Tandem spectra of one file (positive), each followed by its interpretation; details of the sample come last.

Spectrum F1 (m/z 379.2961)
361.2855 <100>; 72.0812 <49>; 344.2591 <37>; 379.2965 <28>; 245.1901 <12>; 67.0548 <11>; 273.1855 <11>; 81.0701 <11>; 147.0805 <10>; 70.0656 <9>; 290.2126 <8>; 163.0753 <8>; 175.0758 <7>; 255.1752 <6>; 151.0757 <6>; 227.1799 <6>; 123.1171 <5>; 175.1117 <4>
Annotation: Likely formula C22H38N2O3 ([M+H]+, ion C22H39N2O3+). Retention 8.3 min.
Peak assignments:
  67.0548 C5H7+
  70.0656 C4H8N+
  72.0812 C4H10N+
  81.0701 C6H9+
  123.1171 C9H15+
  147.0805 C10H11O+
  151.0757 C9H11O2+
  163.0753 C10H11O2+
  175.0758 C11H11O2+
  175.1117 C12H15O+
  245.1901 C17H25O+
  290.2126 C18H28NO2+ (loss of C4H11NO)
  344.2591 C22H34NO2+ (loss of H2O + NH3)
  361.2855 C22H37N2O2+ (loss of H2O)
  379.2965 C22H39N2O3+ precursor

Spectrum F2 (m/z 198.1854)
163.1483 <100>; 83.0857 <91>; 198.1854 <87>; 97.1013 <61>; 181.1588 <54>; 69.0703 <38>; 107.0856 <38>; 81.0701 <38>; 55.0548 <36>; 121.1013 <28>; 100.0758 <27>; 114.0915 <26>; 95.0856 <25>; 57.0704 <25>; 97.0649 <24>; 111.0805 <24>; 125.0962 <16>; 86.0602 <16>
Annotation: Ion formula C12H24NO+; adduct and structure open. Retention 8.4 min.
Peak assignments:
  55.0548 C4H7+
  57.0704 C4H9+
  69.0703 C5H9+
  81.0701 C6H9+
  83.0857 C6H11+
  86.0602 C4H8NO+
  95.0856 C7H11+
  97.0649 C6H9O+
  97.1013 C7H13+
  100.0758 C5H10NO+ (loss of C7H14)
  107.0856 C8H11+ (loss of C4H13NO)
  111.0805 C7H11O+ (loss of C5H13N)
  114.0915 C6H12NO+ (loss of C6H12)
  121.1013 C9H13+ (loss of C3H11NO)
  125.0962 C8H13O+ (loss of C4H11N)
  163.1483 C12H19+ (loss of H2O + NH3)
  181.1588 C12H21O+ (loss of NH3)
  198.1854 C12H24NO+ precursor

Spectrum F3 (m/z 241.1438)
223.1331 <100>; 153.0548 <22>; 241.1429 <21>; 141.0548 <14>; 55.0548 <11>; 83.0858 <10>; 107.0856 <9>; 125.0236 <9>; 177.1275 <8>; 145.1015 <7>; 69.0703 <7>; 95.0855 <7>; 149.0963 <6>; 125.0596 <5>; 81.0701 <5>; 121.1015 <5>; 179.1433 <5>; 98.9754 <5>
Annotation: Likely formula C13H20O4 ([M+H]+, ion C13H21O4+). Retention 8.4 min.
Peak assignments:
  55.0548 C4H7+
  69.0703 C5H9+
  81.0701 C6H9+
  83.0858 C6H11+
  95.0855 C7H11+
  107.0856 C8H11+
  121.1015 C9H13+
  125.0236 C6H5O3+
  125.0596 C7H9O2+
  141.0548 C7H9O3+
  145.1015 C11H13+ (loss of C2H8O4)
  149.0963 C10H13O+ (loss of C3H8O3)
  153.0548 C8H9O3+ (loss of C5H12O)
  177.1275 C12H17O+ (loss of CH2O2 + H2O)
  179.1433 C12H19O+ (loss of CH2O3)
  223.1331 C13H19O3+ (loss of H2O)
  241.1429 C13H21O4+ precursor

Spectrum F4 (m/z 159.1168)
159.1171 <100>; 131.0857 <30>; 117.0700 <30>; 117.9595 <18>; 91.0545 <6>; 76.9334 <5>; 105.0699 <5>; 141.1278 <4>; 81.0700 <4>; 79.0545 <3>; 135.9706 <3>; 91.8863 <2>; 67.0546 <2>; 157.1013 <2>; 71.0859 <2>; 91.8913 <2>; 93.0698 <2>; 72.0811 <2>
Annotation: Ion formula C12H15+; adduct and structure open. Retention 8.3 min.
Peak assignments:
  67.0546 C5H7+ (loss of C7H8)
  71.0859 C5H11+ (loss of C7H4)
  79.0545 C6H7+ (loss of C6H8)
  81.0700 C6H9+ (loss of C6H6)
  91.0545 C7H7+ (loss of C5H8)
  93.0698 C7H9+ (loss of C5H6)
  105.0699 C8H9+ (loss of C4H6)
  117.0700 C9H9+ (loss of C3H6)
  131.0857 C10H11+ (loss of C2H4)
  159.1171 C12H15+ precursor

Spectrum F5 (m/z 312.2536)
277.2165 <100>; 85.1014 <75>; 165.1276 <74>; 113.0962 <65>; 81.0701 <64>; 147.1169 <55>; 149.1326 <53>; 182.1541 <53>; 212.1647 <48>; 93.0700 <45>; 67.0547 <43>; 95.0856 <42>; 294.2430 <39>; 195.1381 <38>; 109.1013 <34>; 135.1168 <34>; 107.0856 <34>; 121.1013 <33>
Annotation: Ion formula C18H34NO3+; adduct and structure open. Retention 8.3 min.
Peak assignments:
  67.0547 C5H7+
  81.0701 C6H9+
  85.1014 C6H13+
  93.0700 C7H9+
  95.0856 C7H11+
  107.0856 C8H11+
  109.1013 C8H13+
  113.0962 C7H13O+
  121.1013 C9H13+
  135.1168 C10H15+
  147.1169 C11H15+
  149.1326 C11H17+
  165.1276 C11H17O+
  182.1541 C11H20NO+
  195.1381 C12H19O2+
  212.1647 C12H22NO2+
  277.2165 C18H29O2+ (loss of H2O + NH3)
  294.2430 C18H32NO2+ (loss of H2O)

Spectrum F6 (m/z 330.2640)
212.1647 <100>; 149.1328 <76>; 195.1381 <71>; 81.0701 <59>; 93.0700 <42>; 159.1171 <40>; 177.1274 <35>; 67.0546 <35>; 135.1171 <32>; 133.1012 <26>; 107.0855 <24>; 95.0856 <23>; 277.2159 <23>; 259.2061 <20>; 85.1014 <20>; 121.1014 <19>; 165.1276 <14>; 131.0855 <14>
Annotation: Ion formula probably C18H36NO4+. Retention 8.2 min.
Peak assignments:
  67.0546 C5H7+
  81.0701 C6H9+
  85.1014 C6H13+
  93.0700 C7H9+
  95.0856 C7H11+
  107.0855 C8H11+
  121.1014 C9H13+
  131.0855 C10H11+
  133.1012 C10H13+
  135.1171 C10H15+
  149.1328 C11H17+
  159.1171 C12H15+
  165.1276 C11H17O+
  177.1274 C12H17O+
  212.1647 C12H22NO2+
  259.2061 C18H27O+ (loss of H9NO3)
  277.2159 C18H29O2+ (loss of 2 H2O + NH3)

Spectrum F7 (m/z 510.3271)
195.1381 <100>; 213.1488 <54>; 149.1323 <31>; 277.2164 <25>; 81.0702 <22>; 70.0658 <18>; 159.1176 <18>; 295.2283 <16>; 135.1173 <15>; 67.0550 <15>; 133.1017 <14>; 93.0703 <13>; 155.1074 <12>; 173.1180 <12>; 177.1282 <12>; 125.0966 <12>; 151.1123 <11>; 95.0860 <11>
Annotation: Likely formula C24H44O10 ([M+NH4]+, ion C24H48NO10+). Retention 8.3 min.
Peak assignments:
  67.0550 C5H7+
  81.0702 C6H9+
  93.0703 C7H9+
  95.0860 C7H11+
  125.0966 C8H13O+
  133.1017 C10H13+
  135.1173 C10H15+
  149.1323 C11H17+
  151.1123 C10H15O+
  155.1074 C9H15O2+
  159.1176 C12H15+
  173.1180 C9H17O3+
  177.1282 C12H17O+
  195.1381 C12H19O2+
  213.1488 C12H21O3+
  277.2164 C18H29O2+

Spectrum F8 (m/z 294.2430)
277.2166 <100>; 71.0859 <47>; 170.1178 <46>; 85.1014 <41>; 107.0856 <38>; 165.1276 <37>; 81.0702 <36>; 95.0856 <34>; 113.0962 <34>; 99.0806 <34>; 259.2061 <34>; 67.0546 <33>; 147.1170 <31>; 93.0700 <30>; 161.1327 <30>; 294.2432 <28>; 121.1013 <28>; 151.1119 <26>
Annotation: Ion formula C18H32NO2+; adduct and structure open. Possibly an in-source product of F5. Retention 8.3 min.
Peak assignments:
  67.0546 C5H7+
  71.0859 C5H11+
  81.0702 C6H9+
  85.1014 C6H13+
  93.0700 C7H9+
  95.0856 C7H11+
  99.0806 C6H11O+
  107.0856 C8H11+
  113.0962 C7H13O+
  121.1013 C9H13+
  147.1170 C11H15+
  151.1119 C10H15O+
  161.1327 C12H17+
  165.1276 C11H17O+
  170.1178 C9H16NO2+
  259.2061 C18H27O+ (loss of H2O + NH3)
  277.2166 C18H29O2+ (loss of NH3)
  294.2432 C18H32NO2+ precursor

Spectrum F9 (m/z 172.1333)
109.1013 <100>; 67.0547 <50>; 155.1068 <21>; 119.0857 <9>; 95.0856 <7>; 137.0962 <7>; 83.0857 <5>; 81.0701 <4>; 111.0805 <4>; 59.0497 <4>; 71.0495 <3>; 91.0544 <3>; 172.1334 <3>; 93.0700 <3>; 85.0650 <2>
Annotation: Ion formula C9H18NO2+; adduct and structure open. Retention 8.3 min.
Peak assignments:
  67.0547 C5H7+
  81.0701 C6H9+ (loss of C3H9NO2)
  83.0857 C6H11+ (loss of C3H7NO2)
  95.0856 C7H11+ (loss of C2H7NO2)
  109.1013 C8H13+ (loss of CH5NO2)
  119.0857 C9H11+ (loss of 2 H2O + NH3)
  137.0962 C9H13O+ (loss of H2O + NH3)
  155.1068 C9H15O2+ (loss of NH3)
  172.1334 C9H18NO2+ precursor

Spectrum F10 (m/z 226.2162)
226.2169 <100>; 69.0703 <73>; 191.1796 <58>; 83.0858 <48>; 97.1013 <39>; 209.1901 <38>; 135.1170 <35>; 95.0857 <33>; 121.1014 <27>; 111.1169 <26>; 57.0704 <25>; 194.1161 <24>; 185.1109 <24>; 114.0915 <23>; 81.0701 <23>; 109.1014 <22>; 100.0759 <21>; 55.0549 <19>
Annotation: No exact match. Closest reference: FA 18:1 amide ([M+H]+ 282.2791), shifted by -56.0626 (-C4H8). So [M+H]+ of C14H27NO. Likely change: C4H8 fewer (shorter chain). Treat the relationship as a lead only. Retention 8.2 min.
Peak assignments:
  55.0549 C4H7+
  57.0704 C4H9+
  69.0703 C5H9+
  81.0701 C6H9+
  83.0858 C6H11+
  95.0857 C7H11+
  97.1013 C7H13+
  100.0759 C5H10NO+
  109.1014 C8H13+
  111.1169 C8H15+
  114.0915 C6H12NO+
  121.1014 C9H13+
  191.1796 C14H23+ (loss of H2O + NH3)
  209.1901 C14H25O+ (loss of NH3)
  226.2169 C14H28NO+ precursor

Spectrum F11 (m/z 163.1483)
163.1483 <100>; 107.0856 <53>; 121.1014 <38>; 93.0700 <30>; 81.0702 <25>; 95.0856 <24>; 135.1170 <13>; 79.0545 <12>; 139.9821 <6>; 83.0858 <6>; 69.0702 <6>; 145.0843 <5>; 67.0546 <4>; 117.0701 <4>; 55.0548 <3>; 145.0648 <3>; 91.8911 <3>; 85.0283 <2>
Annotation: Ion formula C12H19+; adduct and structure open. Retention 8.4 min.
Peak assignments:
  55.0548 C4H7+
  67.0546 C5H7+ (loss of C7H12)
  69.0702 C5H9+ (loss of C7H10)
  79.0545 C6H7+ (loss of C6H12)
  81.0702 C6H9+ (loss of C6H10)
  83.0858 C6H11+ (loss of C6H8)
  93.0700 C7H9+ (loss of C5H10)
  95.0856 C7H11+ (loss of C5H8)
  107.0856 C8H11+ (loss of C4H8)
  121.1014 C9H13+ (loss of C3H6)
  135.1170 C10H15+ (loss of C2H4)
  163.1483 C12H19+ precursor

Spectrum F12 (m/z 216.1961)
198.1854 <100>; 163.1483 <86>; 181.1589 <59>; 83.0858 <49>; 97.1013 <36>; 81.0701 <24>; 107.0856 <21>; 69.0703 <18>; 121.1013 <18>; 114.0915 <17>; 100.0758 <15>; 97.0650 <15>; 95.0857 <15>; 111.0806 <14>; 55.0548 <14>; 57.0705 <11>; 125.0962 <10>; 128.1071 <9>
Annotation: Ion formula C12H26NO2+; adduct and structure open. Retention 8.3 min.
Peak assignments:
  55.0548 C4H7+
  57.0705 C4H9+
  69.0703 C5H9+
  81.0701 C6H9+
  83.0858 C6H11+
  95.0857 C7H11+
  97.0650 C6H9O+
  97.1013 C7H13+
  100.0758 C5H10NO+
  107.0856 C8H11+
  111.0806 C7H11O+
  114.0915 C6H12NO+
  121.1013 C9H13+ (loss of C3H13NO2)
  128.1071 C7H14NO+ (loss of C5H12O)
  163.1483 C12H19+ (loss of 2 H2O + NH3)
  181.1589 C12H21O+ (loss of H2O + NH3)
  198.1854 C12H24NO+ (loss of H2O)

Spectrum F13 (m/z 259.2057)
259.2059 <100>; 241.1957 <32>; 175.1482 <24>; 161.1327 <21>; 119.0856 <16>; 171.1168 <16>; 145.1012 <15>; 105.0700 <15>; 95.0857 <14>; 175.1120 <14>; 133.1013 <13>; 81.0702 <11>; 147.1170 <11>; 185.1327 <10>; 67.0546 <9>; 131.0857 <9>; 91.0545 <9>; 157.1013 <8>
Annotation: Level 4: C18H27O+. Possibly an in-source product of F8. Retention 8.2 min.
Peak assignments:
  67.0546 C5H7+
  81.0702 C6H9+
  91.0545 C7H7+
  95.0857 C7H11+
  105.0700 C8H9+
  119.0856 C9H11+
  131.0857 C10H11+
  133.1013 C10H13+
  145.1012 C11H13+
  147.1170 C11H15+
  157.1013 C12H13+
  161.1327 C12H17+ (loss of C6H10O)
  171.1168 C13H15+ (loss of C5H12O)
  175.1120 C12H15O+ (loss of C6H12)
  175.1482 C13H19+ (loss of C5H8O)
  185.1327 C14H17+ (loss of C4H10O)
  241.1957 C18H25+ (loss of H2O)
  259.2059 C18H27O+ precursor

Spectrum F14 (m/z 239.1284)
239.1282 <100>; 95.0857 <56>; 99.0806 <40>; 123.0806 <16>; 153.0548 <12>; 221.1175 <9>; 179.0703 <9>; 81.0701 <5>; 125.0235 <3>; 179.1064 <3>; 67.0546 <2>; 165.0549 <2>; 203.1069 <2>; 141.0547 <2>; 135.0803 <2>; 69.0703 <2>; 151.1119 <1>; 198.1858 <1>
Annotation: Ion formula C13H19O4+; adduct and structure open. Retention 8.5 min.
Peak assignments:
  67.0546 C5H7+
  81.0701 C6H9+
  95.0857 C7H11+
  99.0806 C6H11O+
  123.0806 C8H11O+
  125.0235 C6H5O3+
  153.0548 C8H9O3+ (loss of C5H10O)
  165.0549 C9H9O3+ (loss of C4H10O)
  179.0703 C10H11O3+ (loss of C3H8O)
  179.1064 C11H15O2+ (loss of C2H4O2)
  221.1175 C13H17O3+ (loss of H2O)
  239.1282 C13H19O4+ precursor

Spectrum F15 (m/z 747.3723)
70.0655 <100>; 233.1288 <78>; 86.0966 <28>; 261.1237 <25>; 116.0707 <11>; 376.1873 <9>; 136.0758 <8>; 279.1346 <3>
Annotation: Ion formula C39H51N6O9+; adduct and structure open. Likely class: Polypeptides. Retention 8.3 min.
Peak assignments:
  70.0655 C4H8N+
  86.0966 C5H12N+
  116.0707 C5H10NO2+
  136.0758 C8H10NO+
  233.1288 C13H17N2O2+
  261.1237 C14H17N2O3+
  376.1873 C19H26N3O5+

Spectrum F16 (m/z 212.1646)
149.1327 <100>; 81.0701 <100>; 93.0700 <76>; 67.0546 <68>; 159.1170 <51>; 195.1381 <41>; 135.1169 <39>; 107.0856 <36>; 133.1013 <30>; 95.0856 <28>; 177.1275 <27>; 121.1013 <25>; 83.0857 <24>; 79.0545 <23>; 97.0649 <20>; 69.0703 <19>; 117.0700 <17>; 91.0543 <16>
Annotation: Ion formula C12H22NO2+; adduct and structure open. Retention 8.3 min.
Peak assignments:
  67.0546 C5H7+
  69.0703 C5H9+
  79.0545 C6H7+
  81.0701 C6H9+
  83.0857 C6H11+
  91.0543 C7H7+
  93.0700 C7H9+
  95.0856 C7H11+
  97.0649 C6H9O+
  107.0856 C8H11+
  117.0700 C9H9+ (loss of C3H13NO2)
  121.1013 C9H13+ (loss of C3H9NO2)
  133.1013 C10H13+ (loss of C2H9NO2)
  135.1169 C10H15+ (loss of C2H7NO2)
  149.1327 C11H17+ (loss of CH5NO2)
  159.1170 C12H15+ (loss of 2 H2O + NH3)
  177.1275 C12H17O+ (loss of H2O + NH3)
  195.1381 C12H19O2+ (loss of NH3)

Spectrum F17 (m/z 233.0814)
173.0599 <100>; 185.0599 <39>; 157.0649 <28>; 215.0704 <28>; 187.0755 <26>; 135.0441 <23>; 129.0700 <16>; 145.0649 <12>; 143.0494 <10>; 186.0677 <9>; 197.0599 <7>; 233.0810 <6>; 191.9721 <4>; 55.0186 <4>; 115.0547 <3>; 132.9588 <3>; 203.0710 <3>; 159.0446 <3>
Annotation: Ion formula C13H13O4+; adduct and structure open. Retention 8.4 min.
Peak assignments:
  55.0186 C3H3O+
  129.0700 C10H9+
  135.0441 C8H7O2+ (loss of C5H6O2)
  143.0494 C10H7O+ (loss of C3H6O3)
  145.0649 C10H9O+ (loss of C3H4O3)
  157.0649 C11H9O+ (loss of C2H4O3)
  173.0599 C11H9O2+ (loss of C2H4O2)
  185.0599 C12H9O2+ (loss of CH4O2)
  187.0755 C12H11O2+ (loss of CH2O2)
  197.0599 C13H9O2+ (loss of 2 H2O)
  215.0704 C13H11O3+ (loss of H2O)
  233.0810 C13H13O4+ precursor

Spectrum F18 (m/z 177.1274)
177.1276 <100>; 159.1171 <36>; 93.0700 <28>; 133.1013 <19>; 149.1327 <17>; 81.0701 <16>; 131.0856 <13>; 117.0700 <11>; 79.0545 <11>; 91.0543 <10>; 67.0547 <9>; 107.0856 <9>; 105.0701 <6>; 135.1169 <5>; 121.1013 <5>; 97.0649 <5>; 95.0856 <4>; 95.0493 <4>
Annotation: Ion formula C12H17O+; adduct and structure open. Retention 8.2 min.
Peak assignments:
  67.0547 C5H7+
  79.0545 C6H7+ (loss of C6H10O)
  81.0701 C6H9+ (loss of C6H8O)
  91.0543 C7H7+ (loss of C5H10O)
  93.0700 C7H9+ (loss of C5H8O)
  95.0493 C6H7O+ (loss of C6H10)
  95.0856 C7H11+ (loss of C5H6O)
  97.0649 C6H9O+ (loss of C6H8)
  105.0701 C8H9+ (loss of C4H8O)
  107.0856 C8H11+ (loss of C4H6O)
  117.0700 C9H9+ (loss of C3H8O)
  121.1013 C9H13+ (loss of C3H4O)
  131.0856 C10H11+ (loss of C2H6O)
  133.1013 C10H13+ (loss of C2H4O)
  135.1169 C10H15+ (loss of C2H2O)
  149.1327 C11H17+ (loss of CO)
  159.1171 C12H15+ (loss of H2O)
  177.1276 C12H17O+ precursor

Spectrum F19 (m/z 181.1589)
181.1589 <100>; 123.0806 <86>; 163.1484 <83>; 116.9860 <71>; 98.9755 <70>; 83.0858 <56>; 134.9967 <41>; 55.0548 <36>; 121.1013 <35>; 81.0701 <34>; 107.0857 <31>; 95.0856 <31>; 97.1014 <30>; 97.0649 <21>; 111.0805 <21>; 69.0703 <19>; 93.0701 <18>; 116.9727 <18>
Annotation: Ion formula C12H21O+; adduct and structure open. Retention 8.3 min.
Peak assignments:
  55.0548 C4H7+
  69.0703 C5H9+
  81.0701 C6H9+
  83.0858 C6H11+ (loss of C6H10O)
  93.0701 C7H9+ (loss of C5H12O)
  95.0856 C7H11+ (loss of C5H10O)
  97.0649 C6H9O+ (loss of C6H12)
  97.1014 C7H13+ (loss of C5H8O)
  107.0857 C8H11+ (loss of C4H10O)
  111.0805 C7H11O+ (loss of C5H10)
  121.1013 C9H13+ (loss of C3H8O)
  123.0806 C8H11O+ (loss of C4H10)
  163.1484 C12H19+ (loss of H2O)
  181.1589 C12H21O+ precursor

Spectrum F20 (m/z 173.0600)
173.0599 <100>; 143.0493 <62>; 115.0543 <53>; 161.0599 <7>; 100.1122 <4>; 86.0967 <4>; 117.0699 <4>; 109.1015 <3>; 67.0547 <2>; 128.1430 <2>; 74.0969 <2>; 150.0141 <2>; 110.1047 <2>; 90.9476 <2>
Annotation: Ion formula C11H9O2+; adduct and structure open. Retention 8.5 min.
Peak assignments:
  115.0543 C9H7+ (loss of C2H2O2)
  117.0699 C9H9+ (loss of C2O2)
  143.0493 C10H7O+ (loss of CH2O)
  173.0599 C11H9O2+ precursor

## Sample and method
Source given for the study: 818|Bacteroides thetaiotaomicron
Instrument: Q Exactive
This injection: medium: PSB; time: 72 h; treatment: Buns extract; method: C18 reverse phase, positive mode, Q Exactive; extract: C18 SPE, methanol-water (1:1)
Title: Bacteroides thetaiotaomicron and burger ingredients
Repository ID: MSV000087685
